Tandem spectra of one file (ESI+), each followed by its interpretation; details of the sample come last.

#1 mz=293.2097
151.112 999 C10H15O+
109.065 942 C7H9O+
275.201 919 C18H27O2+ (H2O lost)
81.070 704 C6H9+
95.085 566 C7H11+
107.085 544 C8H11+
119.086 523 C9H11+
133.101 452 C10H13+
105.070 422 C8H9+
147.117 412 C11H15+
-> Ion formula C18H29O3+; adduct and structure open. Class: Fatty Acyls. Eluted at 253 s.

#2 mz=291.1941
291.195 999 C18H27O3+ precursor
273.184 668 C18H25O2+ (H2O lost)
149.096 586 C10H13O+
177.007 438
81.070 424 C6H9+
109.065 394 C7H9O+
135.081 367 C9H11O+
131.086 343 C10H11+
119.086 336 C9H11+
145.101 320 C11H13+
-> Ion formula C18H27O3+; adduct and structure open. Eluted at 253 s.

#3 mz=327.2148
291.195 999 C18H27O3+ (2 H2O lost)
123.080 391 C8H11O+
273.184 379 C18H25O2+ (3 H2O lost)
149.096 261 C10H13O+
219.138 259
81.070 239 C6H9+
327.213 211 C18H31O5+ precursor
109.065 207 C7H9O+
99.080 178 C6H11O+
125.096 171 C8H13O+
-> C18H31O5+; most likely C18H30O5 as [M+H]+. No structure assigned. Eluted at 255 s.

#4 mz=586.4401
228.159 999 C12H22NO3+
586.442 823 C31H60N3O7+ precursor
342.264 611 C19H36NO4+
324.253 365 C19H34NO3+
568.431 255 C31H58N3O6+ (H2O lost)
550.420 36
302.244 22
569.413 21
398.337 21
-> Formula C31H59N3O7 ([M+H]+), rings plus double bonds: 4. No structure assigned. Eluted at 257 s.

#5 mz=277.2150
277.216 999 C18H29O2+ precursor
121.101 890 C9H13+
193.076 842
135.117 840 C10H15+
107.086 596 C8H11+
95.085 594 C7H11+
149.132 580 C11H17+
235.169 431 C15H23O2+ (C3H6 lost)
81.070 429 C6H9+
189.043 418
-> Ion formula C18H29O2+; adduct and structure open. Eluted at 258 s.

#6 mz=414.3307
414.332 999 C22H44N3O4+ precursor
198.185 533 C12H24NO+
212.201 185 C13H26NO+
283.274 128 C17H35N2O+
186.112 101 C9H16NO3+
257.186 77 C13H25N2O3+
300.301 74 C17H38N3O+
72.081 56 C4H10N+
396.321 36 C22H42N3O3+ (H2O lost)
126.128 34 C8H16N+
-> C22H44N3O4+; most likely C22H43N3O4 as [M+H]+. No structure assigned. Eluted at 259 s.

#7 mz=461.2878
257.190 999 C18H25O+
239.179 330 C18H23+
303.195 214 C19H27O3+
285.185 131 C19H25O2+
271.205 102 C19H27O+
267.174 82 C19H23O+
109.065 72 C7H9O+
165.091 68 C10H13O2+
211.097 60 C11H15O4+
253.196 51 C19H25+
-> Ion formula C27H41O6+; adduct and structure open. Eluted at 259 s.

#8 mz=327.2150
291.195 999 C18H27O3+ (2 H2O lost)
273.185 454 C18H25O2+ (3 H2O lost)
123.081 320 C8H11O+
219.138 248
81.070 197 C6H9+
237.147 188
125.096 185 C8H13O+
109.065 182 C7H9O+
95.086 173 C7H11+
99.080 158 C6H11O+
-> C18H31O5+; most likely C18H30O5 as [M+H]+. No structure assigned. Eluted at 261 s.

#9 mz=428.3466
428.348 999 C23H46N3O4+ precursor
212.201 259 C13H26NO+
271.201 151 C14H27N2O3+
314.316 122 C18H40N3O+
297.290 100 C18H37N2O+
86.096 58 C5H12N+
157.170 46 C9H21N2+
72.081 35 C4H10N+
140.143 33 C9H18N+
217.155 28 C10H21N2O3+
-> C23H46N3O4+; most likely C23H45N3O4 as [M+H]+. No structure assigned. Eluted at 262 s.
Candidates for C23H45N3O4 [M+H]+, with the chance of each: CCCCCCCCC(=O)NCCCCNCCCCCNC(=O)CCCC(=O)O (in silico): 0.19; none of these: 0.81

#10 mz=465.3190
271.205 999 C19H27O+
253.195 342 C19H25+
109.065 162 C7H9O+
289.216 65 C19H29O2+
447.307 25
-> Ion formula C27H45O6+; adduct and structure open. Eluted at 265 s.

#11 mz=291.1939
291.195 999 C18H27O3+ precursor
273.184 639 C18H25O2+ (H2O lost)
149.096 376 C10H13O+
81.070 299 C6H9+
145.101 280 C11H13+
177.008 272
135.080 266 C9H11O+
121.065 255 C8H9O+
95.085 239 C7H11+
161.096 233 C11H13O+
-> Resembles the [M+H-2H2O]+ spectrum of FA 18:2;O3 (m/z 293.2111); the precursor differs by -H2. That gives C18H27O3+. The scaffold is a hypothesis. Eluted at 265 s.

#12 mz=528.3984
284.222 999 C16H30NO3+
528.400 906 C28H54N3O6+ precursor
228.159 882 C12H22NO3+
510.390 79 C28H52N3O5+ (H2O lost)
511.374 35
302.243 24
-> C28H54N3O6+; most likely C28H53N3O6 as [M+H]+. No structure assigned. Eluted at 268 s.

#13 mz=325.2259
86.096 999 C5H12N+
91.054 491 C7H7+ benzyl/tropylium
233.165 423 C14H21N2O+ (C7H8 lost)
325.227 131 C21H29N2O+ precursor
84.081 79 C5H10N+
-> Level 2: Denatonium | C21H29N2O | [M]+ | CC[N+](CC)(CC(=O)Nc1c(C)cccc1C)Cc1ccccc1. Eluted at 269 s.

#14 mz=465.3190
271.205 999 C19H27O+
253.195 407 C19H25+
287.200 353 C19H27O2+
109.065 251 C7H9O+
269.190 194
289.216 150 C19H29O2+
305.210 138 C19H29O3+
113.060 116 C6H9O2+
85.065 88 C5H9O+
177.091 80 C11H13O2+
-> Ion formula C27H45O6+; adduct and structure open. Eluted at 271 s.

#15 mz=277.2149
135.117 999 C10H15+
277.216 978 C18H29O2+ precursor
93.070 730 C7H9+
193.077 717
107.085 687 C8H11+
121.101 671 C9H13+
149.132 571 C11H17+
235.169 546 C15H23O2+ (C3H6 lost)
95.085 474 C7H11+
81.070 407 C6H9+
-> Ion formula C18H29O2+; adduct and structure open. Eluted at 273 s.

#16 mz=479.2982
271.205 999 C19H27O+
287.200 450 C19H27O2+
301.180 360 C19H25O3+
253.195 281 C19H25+
479.298 273 C27H43O7+ precursor
269.190 256 C19H25O+
283.168 200
289.216 165 C19H29O2+
147.117 163 C11H15+
257.189 154 C18H25O+
-> Ion formula C27H43O7+; adduct and structure open. Eluted at 274 s.

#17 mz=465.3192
271.205 999 C19H27O+
253.195 669 C19H25+
289.216 423 C19H29O2+
109.065 329 C7H9O+
225.164 178 C17H21+
241.195 154 C18H25+
287.200 149 C19H27O2+
147.117 138 C11H15+
269.190 96
171.117 89 C13H15+
-> Ion formula C27H45O6+; adduct and structure open. Eluted at 277 s.

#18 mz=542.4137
298.237 999 C17H32NO3+
542.416 970 C29H56N3O6+ precursor
228.159 879 C12H22NO3+
524.405 87 C29H54N3O5+ (H2O lost)
331.081 30
525.389 29
302.244 23
-> C29H56N3O6+; most likely C29H55N3O6 as [M+H]+. No structure assigned. Eluted at 277 s.

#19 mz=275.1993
275.200 999 C18H27O2+ precursor
133.101 377 C10H13+
147.117 314 C11H15+
105.070 290 C8H9+
119.086 184 C9H11+
81.070 170 C6H9+
121.101 168 C9H13+
145.102 150 C11H13+
257.189 145 C18H25O+ (H2O lost)
161.030 130
-> Ion formula C18H27O2+; adduct and structure open. Class: Fatty Acyls. Eluted at 279 s.

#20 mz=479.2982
271.205 999 C19H27O+
287.201 507 C19H27O2+
301.179 455 C19H25O3+
253.195 324 C19H25+
269.189 285 C19H25O+
289.216 274 C19H29O2+
285.185 211 C19H25O2+
109.065 154 C7H9O+
303.195 152 C19H27O3+
461.285 147
-> Ion formula C27H43O7+; adduct and structure open. Eluted at 280 s.

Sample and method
Species: Equus quagga boehmi
Instrument: Q Exactive
This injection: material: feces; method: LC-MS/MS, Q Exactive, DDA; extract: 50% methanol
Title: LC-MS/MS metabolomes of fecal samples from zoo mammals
